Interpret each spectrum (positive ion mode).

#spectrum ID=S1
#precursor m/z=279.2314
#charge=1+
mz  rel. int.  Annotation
57.0704  19  C4H9+
67.0546  65  C5H7+
69.0702  21  C5H9+
71.0858  16  C5H11+
79.0544  16  C6H7+
81.0701  100  C6H9+
83.0857  17  C6H11+
93.0699  39  C7H9+
95.0856  94  C7H11+
107.0856  28  C8H11+
109.1013  46  C8H13+
121.1012  33  C9H13+
123.1169  20  C9H15+
135.0805  12  C9H11O+
135.1169  25  C10H15+
137.1325  16  C10H17+
149.0963  16  C10H13O+
149.1326  12  C11H17+
169.1225  14  C10H17O2+
243.2108  12  C18H27+ (loss of 2 H2O)
261.2211  16  C18H29O+ (loss of H2O)
279.2315  59  C18H31O2+ precursor
//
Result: The ion is C18H31O2+. Estimated probability 1.00. Eluted at 291 s.

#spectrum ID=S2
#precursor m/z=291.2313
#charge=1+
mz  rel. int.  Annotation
57.0704  28  C4H9+
67.0546  43  C5H7+
69.0704  30  C5H9+
79.0545  38  C6H7+
81.0701  74  C6H9+
91.0543  38  C7H7+
93.0700  100  C7H9+
95.0858  61  C7H11+
105.0699  48  C8H9+
107.0855  51  C8H11+
109.1013  45  C8H13+
119.0857  39  C9H11+
121.1015  47  C9H13+
133.1014  48  C10H13+
135.1172  34  C10H15+
147.1169  42  C11H15+
161.1325  27  C12H17+
175.1119  30  C12H15O+
175.1486  29  C13H19+
217.1960  34  C16H25+ (loss of C3H6O2)
259.2055  28  C18H27O+ (loss of CH4O)
291.2317  48  C19H31O2+ precursor
//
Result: The ion is C19H31O2+. Estimated probability 1.00. Eluted at 293 s.

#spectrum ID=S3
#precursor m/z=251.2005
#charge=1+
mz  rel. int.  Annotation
55.0184  10  C3H3O+
55.0546  11  C4H7+
57.0704  25  C4H9+
67.0546  25  C5H7+
69.0703  11  C5H9+
79.0544  15  C6H7+
81.0701  40  C6H9+
83.0858  10  C6H11+
85.1013  84  C6H13+
93.0700  20  C7H9+
95.0856  48  C7H11+
97.1013  13  C7H13+
107.0856  18  C8H11+
109.1014  28  C8H13+
113.0962  100  C7H13O+
121.1014  31  C9H13+
123.1171  10  C9H15+
125.0962  25  C8H13O+
135.1170  21  C10H15+
155.1069  24  C9H15O2+ (loss of C7H12)
233.1904  17  C16H25O+ (loss of H2O)
251.2007  54  C16H27O2+ precursor
//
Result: The ion is C16H27O2+. Estimated probability 1.00. Eluted at 295 s.

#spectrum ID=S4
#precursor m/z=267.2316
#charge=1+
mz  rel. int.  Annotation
55.0547  20  C4H7+
57.0340  20
57.0704  54  C4H9+
67.0546  62  C5H7+
69.0702  31  C5H9+
71.0858  38  C5H11+
81.0701  99  C6H9+
83.0857  33  C6H11+
85.1013  16  C6H13+
93.0700  21  C7H9+
95.0856  100  C7H11+
97.1012  22  C7H13+
107.0855  11  C8H11+
109.1012  56  C8H13+
111.0806  16  C7H11O+
111.1169  10  C8H15+
113.0962  12
121.1010  12  C9H13+
123.1169  25  C9H15+
133.1012  9  C10H13+
141.1275  27  C9H17O+
267.2333  9  C17H31O2+ precursor
//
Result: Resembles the [M+H-2H2O]+ spectrum of 8-hydroxy-8-(3-octyloxiran-2-yl)octanoic acid (CCCCCCCCC1OC1C(O)CCCCCCC(=O)O, m/z 279.2319); the precursor differs by -C. Ion formula C17H31O2+. The formula is firmer than the structure. Eluted at 297 s.

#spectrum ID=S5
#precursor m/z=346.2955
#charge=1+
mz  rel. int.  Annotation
57.0704  25  C4H9+
67.0546  25  C5H7+
69.0702  17  C5H9+
71.0859  33  C5H11+
81.0701  51  C6H9+
83.0857  16  C6H11+
93.0700  17  C7H9+
95.0856  44  C7H11+
97.1013  32  C7H13+
107.0856  23  C8H11+
109.1013  24  C8H13+
121.1013  26  C9H13+
125.0962  42  C8H13O+
141.1275  21  C9H17O+
155.1432  40  C10H19O+
183.1382  39  C11H19O2+
189.1123  33  C9H17O4+
251.2370  43  C17H31O+ (loss of C2H9NO3)
261.2213  18  C18H29O+ (loss of CH11NO3)
279.2316  100  C18H31O2+ (loss of CH9NO2)
297.2421  16  C18H33O3+ (loss of CH7NO)
311.2576  23  C19H35O3+ (loss of H2O + NH3)
//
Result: Ion C19H40NO4+, likely [M+NH4]+ of C19H36O4; structure open. Estimated probability 0.94. Eluted at 300 s.

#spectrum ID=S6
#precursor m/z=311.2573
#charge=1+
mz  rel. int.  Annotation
55.0548  15  C4H7+
57.0704  40  C4H9+
67.0547  29  C5H7+
69.0702  38  C5H9+
71.0859  54  C5H11+
79.0544  16  C6H7+
81.0701  92  C6H9+
83.0856  26  C6H11+
85.1014  31  C6H13+
93.0699  26  C7H9+
95.0857  100  C7H11+
97.1013  19  C7H13+
107.0855  33  C8H11+
109.1014  41  C8H13+
121.1011  39  C9H13+
123.1169  26  C9H15+
135.1171  28  C10H15+
155.1433  47  C10H19O+
249.1022  55
250.1095  18
251.2372  38  C17H31O+ (loss of C2H4O2)
279.2318  33  C18H31O2+ (loss of CH4O)
//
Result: The ion is C19H35O3+. Estimated probability 1.00. Eluted at 302 s.

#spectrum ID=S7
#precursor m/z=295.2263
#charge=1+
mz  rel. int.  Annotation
55.0548  47  C4H7+
57.0704  55  C4H9+
67.0547  47  C5H7+
69.0703  89  C5H9+
71.0859  52  C5H11+
81.0701  76  C6H9+
83.0858  72  C6H11+
93.0701  29  C7H9+
95.0856  100  C7H11+
97.1013  77  C7H13+
99.0806  20  C6H11O+
107.0858  27  C8H11+
109.1013  64  C8H13+
111.1169  24  C8H15+
119.0859  25  C9H11+
121.1013  27  C9H13+
123.1171  32  C9H15+
133.1015  27  C10H13+
135.1168  23  C10H15+
147.1168  29  C11H15+
161.1328  24  C12H17+
277.2166  25  C18H29O2+ (loss of H2O)
//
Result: The ion is C18H31O3+. Estimated probability 1.00. Eluted at 304 s.

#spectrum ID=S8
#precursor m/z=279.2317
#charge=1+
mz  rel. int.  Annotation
55.0548  7  C4H7+
57.0704  8  C4H9+
67.0546  71  C5H7+
69.0702  16  C5H9+
79.0544  10  C6H7+
81.0701  100  C6H9+
83.0857  14  C6H11+
93.0700  16  C7H9+
95.0856  99  C7H11+
97.1013  11  C7H13+
107.0857  19  C8H11+
109.1013  63  C8H13+
121.1012  18  C9H13+
123.1169  38  C9H15+
135.1169  20  C10H15+
137.1325  16  C10H17+
147.1169  8  C11H15+
149.0237  14
149.1329  9  C11H17+
173.1325  7
263.2367  9
279.2318  34  C18H31O2+ precursor
//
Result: The ion is C18H31O2+. Estimated probability 1.00. Eluted at 308 s.

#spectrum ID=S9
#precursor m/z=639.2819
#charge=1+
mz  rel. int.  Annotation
59.0497  9  C3H7O+
69.0704  5  C5H9+
81.0702  5  C6H9+
95.0855  4  C7H11+
101.0711  10  C4H9N2O+
109.1013  4  C8H13+
149.0962  4  C10H13O+
475.2113  7
505.2242  4
515.2478  5
533.2567  8
545.2595  9
547.2361  13
561.2497  32
562.2562  5
579.2652  5  C31H36FN4O6+ (loss of C2H4O2)
580.2633  12  C31H38N3O8+ (loss of C2H2FN)
589.2473  15  C32H34FN4O6+ (loss of CH6O2)
607.2552  23  C32H36FN4O7+ (loss of CH4O)
621.2723  44  C33H38FN4O7+ (loss of H2O)
622.2778  5
639.2828  100  C33H40FN4O8+ precursor
//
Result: Best formula C33H39FN4O8 as [M+H]+; not identified further. Eluted at 311 s.

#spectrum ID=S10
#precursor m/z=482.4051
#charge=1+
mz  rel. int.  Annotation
57.0704  21  C4H9+
59.0610  5
69.0705  5  C5H9+
71.0859  21  C5H11+
73.0654  6  C4H9O+
80.9482  5
81.0701  3
83.0860  5  C6H11+
85.1013  15  C6H13+
86.0966  12
87.0441  5  C4H7O2+
89.0598  100
95.0858  5  C7H11+
101.0714  8
109.1014  7  C8H13+
121.1013  6  C9H13+
133.0861  55
177.1119  16
195.1224  5  C8H19O5+
283.1745  19  C12H27O7+
447.3470  6
465.3796  11  C25H53O7+ (loss of NH3)
//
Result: Ion C25H56NO7+, likely [M+NH4]+ of C25H52O7; structure open. Likely class: Organooxygen compounds. Estimated probability 0.96. Eluted at 312 s.
Ranked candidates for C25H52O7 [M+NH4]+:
- CCCCCCCCCCCCCOCCOCCOCCOCCOCCOCCO, p=0.30
- CC(C)CCCCCCCCCCOCCOCCOCCOCCOCCOCCO, p=0.11
- none of these, p=0.59

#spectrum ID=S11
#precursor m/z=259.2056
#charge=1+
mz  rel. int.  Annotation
69.0702  20  C5H9+
71.0495  25  C4H7O+
85.0649  22  C5H9O+
95.0856  14  C7H11+
105.0699  13  C8H9+
107.0856  14  C8H11+
109.1012  14  C8H13+
111.0805  15  C7H11O+
119.0856  45  C9H11+
123.1169  22  C9H15+
133.1013  25  C10H13+
135.0805  22  C9H11O+
145.1013  23  C11H13+
147.1169  14  C11H15+
159.1170  26  C12H15+
161.1326  26  C12H17+ (loss of C6H10O)
171.1170  16  C13H15+ (loss of C5H12O)
175.1483  100  C13H19+ (loss of C5H8O)
185.1326  17  C14H17+ (loss of C4H10O)
201.1639  24  C15H21+ (loss of C3H6O)
241.1952  16  C18H25+ (loss of H2O)
259.2056  59  C18H27O+ precursor
//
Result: The ion is C18H27O+. Likely class: Prenol lipids. Estimated probability 1.00. Eluted at 312 s.

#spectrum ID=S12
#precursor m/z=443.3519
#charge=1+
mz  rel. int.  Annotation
67.0547  12  C5H7+
69.0703  100  C5H9+
81.0701  52  C6H9+
93.0700  39  C7H9+
95.0856  49  C7H11+
105.0700  18  C8H9+
107.0856  50  C8H11+
109.0649  36  C7H9O+
109.1013  60  C8H13+
113.0963  24
119.0857  21  C9H11+
121.0649  16  C8H9O+
121.1013  83  C9H13+
123.1169  79  C9H15+
131.0859  15
133.1014  19  C10H13+
135.1169  15  C10H15+
147.1170  16  C11H15+
149.0963  80  C10H13O+
149.1327  12  C11H17+
151.1119  81  C10H15O+
159.1175  12  C12H15+
//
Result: Level 3: related to the [M+H]+ ion of 11-oxo-alpha-amyrin, CC1CCC2(C)CCC3(C)C(=CC(=O)C4C5(C)CCC(O)C(C)(C)C5CCC43C)C2C1C, with +O -CH2 (+1.9793 Da). Likely C29H46O3, observed as [M+H]+. The formula is firmer than the structure. Eluted at 315 s.

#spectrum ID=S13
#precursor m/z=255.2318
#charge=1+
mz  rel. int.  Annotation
55.0548  35  C4H7+
57.0704  95  C4H9+
69.0703  89  C5H9+
71.0859  71  C5H11+
81.0701  68  C6H9+
83.0857  100  C6H11+
85.1013  43  C6H13+
93.0700  38  C7H9+
95.0856  62  C7H11+
97.0649  41  C6H9O+
97.1013  75  C7H13+
107.0857  45  C8H11+
109.1013  40  C8H13+
121.1013  61  C9H13+
123.1169  28  C9H15+
125.0962  29  C8H13O+
135.1170  70  C10H15+
139.1119  31  C9H15O+
149.1328  62
163.1483  38
219.2111  74  C16H27+ (loss of 2 H2O)
237.2215  38  C16H29O+ (loss of H2O)
//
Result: The ion is C16H31O2+. Estimated probability 1.00. Eluted at 317 s.

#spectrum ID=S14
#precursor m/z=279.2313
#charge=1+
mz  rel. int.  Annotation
55.0549  17  C4H7+
57.0704  88  C4H9+
67.0546  60  C5H7+
69.0702  33  C5H9+
71.0859  58  C5H11+
79.0545  18  C6H7+
80.9481  22
81.0701  100  C6H9+
83.0859  17  C6H11+
93.0701  24  C7H9+
95.0856  85  C7H11+
97.1013  18  C7H13+
107.0856  20  C8H11+
109.1011  39  C8H13+
121.1012  46  C9H13+
123.1168  42  C9H15+
135.1166  27  C10H15+
139.1119  19  C9H15O+
141.1275  44  C9H17O+
149.0235  55
183.1385  17  C11H19O2+ (loss of C7H12)
279.2317  60  C18H31O2+ precursor
//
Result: The ion is C18H31O2+. Estimated probability 1.00. Eluted at 321 s.

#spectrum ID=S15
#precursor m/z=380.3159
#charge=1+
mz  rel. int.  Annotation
55.0547  2  C4H7+
57.0704  5  C4H9+
67.0545  3  C5H7+
69.0702  4  C5H9+
71.0857  3  C5H11+
80.9480  2
81.0701  5  C6H9+
83.0858  3  C6H11+
95.0856  7  C7H11+
109.1015  4  C8H13+
116.0707  2  C5H10NO2+
121.1014  2  C9H13+
126.0915  3  C7H12NO+
135.1168  2  C10H15+
138.0913  3  C8H12NO+
208.1703  8  C13H22NO+
222.1859  4  C14H24NO+
296.2579  3  C18H34NO2+ (loss of C5H8O)
334.3104  35  C22H40NO+ (loss of CH2O2)
335.3141  4
362.3063  9  C23H40NO2+ (loss of H2O)
380.3164  100  C23H42NO3+ precursor
//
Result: Ion C23H42NO3+, likely [M+H]+ of C23H41NO3; structure open. Estimated probability 0.84. Eluted at 332 s.

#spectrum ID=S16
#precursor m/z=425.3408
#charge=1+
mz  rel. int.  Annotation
69.0703  74  C5H9+
81.0701  61  C6H9+
93.0701  44  C7H9+
95.0856  69  C7H11+
105.0700  25  C8H9+
107.0856  61  C8H11+
109.0650  31  C7H9O+
109.1012  100  C8H13+
113.0962  26  C7H13O+
119.0857  33  C9H11+
121.0650  23  C8H9O+
121.1013  80  C9H13+
123.1169  85  C9H15+
133.1014  34  C10H13+
135.1169  24  C10H15+
145.1014  20  C11H13+
147.1171  38  C11H15+
149.0963  61  C10H13O+
149.1326  19  C11H17+
151.1119  65  C10H15O+
175.1484  19  C13H19+
425.3438  22  C29H45O2+ precursor
//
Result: The ion is C29H45O2+. Estimated probability 0.99. Eluted at 332 s.

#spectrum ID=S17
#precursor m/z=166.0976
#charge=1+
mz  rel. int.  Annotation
59.0609  3
83.0606  9  C4H7N2+ (loss of C4H5NO)
84.0446  8  C4H6NO+ (loss of C4H6N2)
84.9599  20
95.0491  3
102.9703  5
107.0604  3
107.0858  1
120.0809  6
120.9804  2
121.0760  1
123.0919  2
124.0871  100  C6H10N3+ (loss of C2H2O)
125.0711  9  C6H9N2O+ (loss of C2H3N)
125.0822  9
125.0906  3
126.0663  1
142.9670  2
148.0869  9  C8H10N3+ (loss of H2O)
149.0714  6  C8H9N2O+ (loss of NH3)
150.0661  2
166.0975  46  C8H12N3O+ precursor
//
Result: Ion C8H12N3O+, likely [M+H]+ of C8H11N3O; structure open. Estimated probability 0.95. Eluted at 336 s.

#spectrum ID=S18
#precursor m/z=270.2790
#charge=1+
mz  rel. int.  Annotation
57.0704  17  C4H9+
69.0702  1  C5H9+
71.0858  10  C5H11+
80.9479  1
82.9450  1
85.1013  6  C6H13+
168.0806  1
224.1439  3
242.1538  4
270.2790  100  C17H36NO+ precursor
//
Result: The ion is C17H36NO+. Estimated probability 1.00. Eluted at 339 s.

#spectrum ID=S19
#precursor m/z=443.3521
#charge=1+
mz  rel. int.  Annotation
67.0548  3
69.0705  9  C5H9+
80.9481  17
81.0699  14  C6H9+
83.0862  2
91.9281  3
93.0705  4
95.0859  12  C7H11+
101.0712  3
105.0703  3
107.0857  67  C8H11+
109.1014  22  C8H13+
113.0967  4  C7H13O+
121.1018  9  C9H13+
123.1172  11  C9H15+
125.0962  100  C8H13O+
126.0998  3
147.1172  3
149.1329  5  C11H17+
151.1122  12  C10H15O+
159.1171  2
165.0919  10  C10H13O2+
//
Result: The ion is C29H47O3+. Estimated probability 0.92. Eluted at 346 s.

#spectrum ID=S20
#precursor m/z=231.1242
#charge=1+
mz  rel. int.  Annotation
72.0812  1  C4H10N+
82.0652  2  C5H8N+
83.0605  2  C4H7N2+
86.0967  2
107.0604  9  C6H7N2+
124.0867  1  C6H10N3+
125.0707  4  C6H9N2O+
148.0871  17  C8H10N3+ (loss of C4H5NO)
149.0715  11  C8H9N2O+ (loss of C4H6N2)
150.0662  9  C7H8N3O+ (loss of C5H7N)
189.1143  12  C10H13N4+ (loss of C2H2O)
190.0979  10  C10H12N3O+ (loss of C2H3N)
190.1141  1
214.0978  1  C12H12N3O+ (loss of NH3)
231.1239  100  C12H15N4O+ precursor
//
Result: The ion is C12H15N4O+. Estimated probability 1.00. Eluted at 355 s.

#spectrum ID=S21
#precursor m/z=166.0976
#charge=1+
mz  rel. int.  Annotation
59.0608  2
83.0606  6  C4H7N2+ (loss of C4H5NO)
84.0446  10  C4H6NO+ (loss of C4H6N2)
84.9598  11
102.9702  3
107.0603  1
120.0809  5
120.9809  1
121.0761  2
123.0919  3
124.0871  100  C6H10N3+ (loss of C2H2O)
125.0711  10  C6H9N2O+ (loss of C2H3N)
125.0823  6
125.0906  3
126.0662  1
142.9668  1
148.0869  7  C8H10N3+ (loss of H2O)
149.0712  9  C8H9N2O+ (loss of NH3)
150.0659  2
166.0976  49  C8H12N3O+ precursor
//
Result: The ion is C8H12N3O+. Estimated probability 0.99. Eluted at 357 s.

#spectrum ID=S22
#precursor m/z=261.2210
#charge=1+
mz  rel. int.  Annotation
57.0704  3
58.0658  6
59.0610  4
80.9481  12
81.0701  4
86.0962  3
93.0700  4
95.0856  28  C7H11+
107.0857  11  C8H11+
109.1014  25  C8H13+
113.0962  100  C7H13O+
121.1014  10  C9H13+
133.1017  4  C10H13+
135.1172  19  C10H15+
147.1171  6  C11H15+
149.1327  27  C11H17+
161.1333  5  C12H17+
173.1336  4  C13H17+ (loss of C5H12O)
187.1479  6  C14H19+ (loss of C4H10O)
203.1794  6  C15H23+ (loss of C3H6O)
243.2111  7  C18H27+ (loss of H2O)
261.2208  7  C18H29O+ precursor
//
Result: Best ion formula, uncertain: C18H29O+. This ion alone may not settle the call. Estimated probability 0.65. Eluted at 360 s.

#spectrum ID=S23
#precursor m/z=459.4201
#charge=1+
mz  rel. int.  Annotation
55.0548  4
67.0547  6  C5H7+
69.0702  5  C5H9+
81.0702  10  C6H9+
83.0858  5  C6H11+
93.0701  5  C7H9+
95.0857  10  C7H11+
97.1013  4
105.0702  4
107.0859  4  C8H11+
109.0650  5  C7H9O+
109.1015  6  C8H13+
119.0858  5  C9H11+
121.1015  4  C9H13+
123.1166  3
133.1009  3
135.1173  4
151.1118  4  C10H15O+
415.3942  100  C29H51O+ (loss of C2H4O)
416.3975  14
441.4097  9  C31H53O+ (loss of H2O)
459.4221  3  C31H55O2+ precursor
//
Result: Best ion formula, uncertain: C31H55O2+. Estimated probability 0.84. Eluted at 363 s.

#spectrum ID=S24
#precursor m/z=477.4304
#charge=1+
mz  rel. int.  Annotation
67.0547  28  C5H7+
69.0703  17  C5H9+
81.0338  62  C5H5O+
81.0701  39  C6H9+
83.0857  17  C6H11+
91.0543  17  C7H7+
93.0700  17  C7H9+
95.0493  16  C6H7O+
95.0857  51  C7H11+
97.1013  15  C7H13+
105.0700  13  C8H9+
107.0856  12  C8H11+
109.1013  26  C8H13+
119.0857  20  C9H11+
121.1014  20  C9H13+
133.1014  19  C10H13+
135.1170  13  C10H15+
137.0963  15  C9H13O+
399.3629  24  C28H47O+ (loss of C3H10O2)
415.3939  13  C29H51O+ (loss of C2H6O2)
417.3733  100  C28H49O2+ (loss of C3H8O)
418.3769  12
//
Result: Ion C31H57O3+, likely [M+H]+ of C31H56O3; structure open. Estimated probability 0.76. Eluted at 363 s.

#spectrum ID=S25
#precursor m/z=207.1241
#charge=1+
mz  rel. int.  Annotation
73.0653  6  C4H9O+
83.0606  18  C4H7N2+
84.0448  4  C4H6NO+
84.9599  25
102.9705  6
115.9646  2
120.0807  1
124.0871  23  C6H10N3+ (loss of C4H5NO)
125.0711  6  C6H9N2O+ (loss of C4H6N2)
125.9865  5
126.0663  2
143.9971  10
148.0870  23  C8H10N3+ (loss of C2H5NO)
149.0713  15  C8H9N2O+ (loss of C2H6N2)
150.0655  2
165.0778  2
165.1138  100  C8H13N4+ (loss of C2H2O)
166.0978  29  C8H12N3O+ (loss of C2H3N)
166.1179  3
175.1490  2
190.0975  5  C10H12N3O+ (loss of NH3)
207.1249  28  C10H15N4O+ precursor
//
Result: The ion is C10H15N4O+. Estimated probability 0.96. Eluted at 365 s.

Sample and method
Source given for the study: environmental samples
Instrument: Q Exactive
Preparation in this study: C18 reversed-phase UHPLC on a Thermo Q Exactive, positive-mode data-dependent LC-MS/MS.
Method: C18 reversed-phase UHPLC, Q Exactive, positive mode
Data set: EMP 500 Metabolomics
Tags: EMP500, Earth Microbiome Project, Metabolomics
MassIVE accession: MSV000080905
